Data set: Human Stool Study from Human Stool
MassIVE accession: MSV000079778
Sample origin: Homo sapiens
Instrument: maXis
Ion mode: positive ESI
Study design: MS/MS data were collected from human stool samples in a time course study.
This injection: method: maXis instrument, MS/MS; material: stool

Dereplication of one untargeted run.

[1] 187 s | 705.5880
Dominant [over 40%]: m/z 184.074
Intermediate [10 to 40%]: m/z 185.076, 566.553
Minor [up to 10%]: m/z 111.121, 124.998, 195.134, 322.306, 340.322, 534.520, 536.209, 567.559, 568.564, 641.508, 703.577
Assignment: Fragments are those of a sphingomyelin. Mass fits SM 34:0;O2, C39H81N2O6P, as [M+H]+.
Peak assignments: 566.553 C36H72NO3+; 534.520 C35H68NO2+; 340.322 C21H42NO2+; 184.074 C5H15NO4P+; 124.998 C4HN2O3+

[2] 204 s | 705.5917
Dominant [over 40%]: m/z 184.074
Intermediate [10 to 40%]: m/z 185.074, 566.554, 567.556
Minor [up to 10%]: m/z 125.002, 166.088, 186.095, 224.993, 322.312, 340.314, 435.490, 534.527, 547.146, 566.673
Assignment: SM 34:0;O2, C39H81N2O6P, [M+H]+; sphingomyelin by its class-specific fragments.
Peak assignments: 566.554 C36H72NO3+; 534.527 C35H68NO2+; 435.490 C31H63+; 322.312 C21H40NO+; 166.088 C9H12NO2+
